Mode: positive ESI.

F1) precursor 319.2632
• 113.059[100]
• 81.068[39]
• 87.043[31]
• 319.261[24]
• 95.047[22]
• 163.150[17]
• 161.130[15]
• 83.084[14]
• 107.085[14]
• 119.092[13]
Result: Ion formula C21H35O2+; adduct and structure open. Estimated probability 0.94. RT = 6.6 min.
Possible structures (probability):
3alpha-hydroxy-5alpha-pregnan-20-one, CC(=O)C1CCC2C3CCC4CC(O)CCC4(C)C3CCC12C as [M+H]+ 25%
Pregnanetriol, CC(O)C1(O)CCC2C3CCC4CC(O)CCC4(C)C3CCC21C as [M+H-H2O]+ 7%
pregnenediol, CC(O)C1CCC2C3CC=C4CC(O)CCC4(C)C3CCC12C as [M+H]+ 4%
5alpha-pregnan-20beta-ol-3-one, CC(O)C1CCC2C3CCC4CC(=O)CCC4(C)C3CCC12C as [M+H]+ 3%
not listed 61%
Peak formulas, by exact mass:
87.043 C4H7O2+
107.085 C8H11+
113.059 C6H9O2+
319.261 precursor

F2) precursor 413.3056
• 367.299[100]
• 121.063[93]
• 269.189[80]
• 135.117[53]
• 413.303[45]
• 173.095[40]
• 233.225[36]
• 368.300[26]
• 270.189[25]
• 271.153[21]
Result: Ion formula C27H41O3+; adduct and structure open. Likely class: Steroids and steroid derivatives. Estimated probability 0.98. RT = 6.6 min.
Possible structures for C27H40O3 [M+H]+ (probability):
CC(CO)CCCC(C)C1C(=O)CC2C3CCC4=CC(=O)C=CC4(C)C3CCC21C 10%
CC(COC1CCCCO1)C1CCC2C3CCC4=CC(=O)C=CC4(C)C3CCC12C 3%
CC(CCCC(C)C1CCC2C3CCC4=CC(=O)C=CC4(C)C3CCC12C)C(=O)O 3%
not listed 84%
Peak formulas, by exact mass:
135.117 C10H15+
173.095 C12H13O+
233.225 C17H29+
269.189 C19H25O+
367.299 C26H39O+
413.303 precursor

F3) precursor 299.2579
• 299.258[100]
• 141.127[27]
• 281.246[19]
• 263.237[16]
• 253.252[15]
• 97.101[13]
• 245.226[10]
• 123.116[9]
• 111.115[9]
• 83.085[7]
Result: Ion formula C18H35O3+; adduct and structure open. Estimated probability 1.00. RT = 6.6 min.
Peak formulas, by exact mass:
83.085 C6H11+
97.101 C7H13+
123.116 C9H15+
141.127 C9H17O+
245.226 C18H29+
253.252 C17H33O+
263.237 C18H31O+
281.246 C18H33O2+
299.258 precursor

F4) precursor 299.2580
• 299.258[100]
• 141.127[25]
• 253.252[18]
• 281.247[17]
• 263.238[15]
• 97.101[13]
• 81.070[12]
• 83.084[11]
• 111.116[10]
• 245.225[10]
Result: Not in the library, but it fragments like FA 18:2 offset by +18.0106 = +H2O. That gives C18H35O3+. The link is tentative. RT = 6.6 min.
Peak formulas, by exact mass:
81.070 C6H9+
97.101 C7H13+
111.116 C8H15+
141.127 C9H17O+
245.225 C18H29+
281.247 C18H33O2+
299.258 precursor

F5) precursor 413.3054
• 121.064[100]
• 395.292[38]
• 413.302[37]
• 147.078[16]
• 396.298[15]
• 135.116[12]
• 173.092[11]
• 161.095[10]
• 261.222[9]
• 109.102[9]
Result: Ion formula C27H41O3+; adduct and structure open. Likely class: Steroids and steroid derivatives. Estimated probability 1.00. RT = 6.6 min.
Peak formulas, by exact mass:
109.102 C8H13+
121.064 C8H9O+
135.116 C10H15+
161.095 C11H13O+
261.222 C18H29O+
395.292 C27H39O2+
413.302 precursor

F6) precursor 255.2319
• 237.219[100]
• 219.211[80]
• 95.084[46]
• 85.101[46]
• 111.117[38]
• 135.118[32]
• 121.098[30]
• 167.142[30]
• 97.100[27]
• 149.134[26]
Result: Ion formula C16H31O2+; adduct and structure open. Estimated probability 1.00. RT = 7.1 min.
Peak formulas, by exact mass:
85.101 C6H13+
95.084 C7H11+
111.117 C8H15+
167.142 C11H19O+
219.211 C16H27+
237.219 C16H29O+

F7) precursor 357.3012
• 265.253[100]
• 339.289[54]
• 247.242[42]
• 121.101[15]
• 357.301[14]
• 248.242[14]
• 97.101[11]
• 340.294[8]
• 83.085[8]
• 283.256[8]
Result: Lipid MG 18:1 (C21H40O4, [M+H]+), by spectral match. Class: monoacylglycerol. RT = 7.3 min.
Peak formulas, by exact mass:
83.085 C6H11+
97.101 C7H13+
121.101 C9H13+
247.242 C18H31+
265.253 C18H33O+
339.289 C21H39O3+
357.301 precursor

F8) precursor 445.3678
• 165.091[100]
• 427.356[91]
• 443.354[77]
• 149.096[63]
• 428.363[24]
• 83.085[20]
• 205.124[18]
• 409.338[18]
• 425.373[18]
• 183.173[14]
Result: Ion formula C29H49O3+; adduct and structure open. Estimated probability 0.97. RT = 7.4 min.
Peak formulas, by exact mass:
83.085 C6H11+
149.096 C10H13O+
165.091 C10H13O2+
427.356 C29H47O2+
428.363 C29H48O2+•

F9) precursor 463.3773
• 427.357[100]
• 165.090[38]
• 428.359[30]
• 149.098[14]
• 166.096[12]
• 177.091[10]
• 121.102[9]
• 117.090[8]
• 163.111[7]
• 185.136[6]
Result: Ion formula C29H51O4+; adduct and structure open. Estimated probability 0.91. RT = 7.5 min.
Peak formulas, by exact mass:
117.090 C6H13O2+
163.111 C11H15O+
165.090 C10H13O2+
177.091 C11H13O2+
427.357 C29H47O2+

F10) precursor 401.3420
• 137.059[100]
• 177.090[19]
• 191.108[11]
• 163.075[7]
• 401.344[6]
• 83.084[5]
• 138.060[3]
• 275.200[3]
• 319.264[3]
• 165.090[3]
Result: Ion formula C27H45O2+; adduct and structure open. Likely class: Prenol lipids. Estimated probability 0.99. RT = 7.5 min.
Possible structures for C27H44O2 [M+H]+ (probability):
CC(=CCCC1(C)CCc2cc(O)cc(C)c2O1)CCCC(C)CCCC(C)C 30%
not listed 70%
Peak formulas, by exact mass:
137.059 C8H9O2+
163.075 C10H11O2+
177.090 C11H13O2+
401.344 precursor

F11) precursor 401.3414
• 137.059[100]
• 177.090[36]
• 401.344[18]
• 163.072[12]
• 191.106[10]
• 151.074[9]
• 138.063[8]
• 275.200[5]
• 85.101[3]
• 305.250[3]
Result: Ion formula C27H45O2+; adduct and structure open. Likely class: Prenol lipids. Estimated probability 0.99. RT = 7.6 min.
Possible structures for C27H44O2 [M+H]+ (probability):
CC(=CCCC1(C)CCc2cc(O)cc(C)c2O1)CCCC(C)CCCC(C)C 30%
not listed 70%
Peak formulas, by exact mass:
137.059 C8H9O2+
151.074 C9H11O2+
177.090 C11H13O2+
191.106 C12H15O2+
275.200 C18H27O2+
401.344 precursor

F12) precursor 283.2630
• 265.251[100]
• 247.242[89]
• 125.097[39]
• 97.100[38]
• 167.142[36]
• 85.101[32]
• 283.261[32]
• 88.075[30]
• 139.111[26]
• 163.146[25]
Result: Ion formula C18H35O2+; adduct and structure open. Estimated probability 1.00. RT = 7.7 min.
Peak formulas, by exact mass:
85.101 C6H13+
97.100 C7H13+
125.097 C8H13O+
139.111 C9H15O+
167.142 C11H19O+
247.242 C18H31+
265.251 C18H33O+
283.261 precursor

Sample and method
Organism or sample type: Homo sapiens
Mass spectrometer: maXis impact HD
Study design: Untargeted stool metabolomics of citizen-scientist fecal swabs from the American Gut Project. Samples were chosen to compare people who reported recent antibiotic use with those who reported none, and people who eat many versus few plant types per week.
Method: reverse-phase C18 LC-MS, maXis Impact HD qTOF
Extract: 90% ethanol-water
Material: stool (fecal swab)
Project: American Gut Phase 1 - Metabolomics
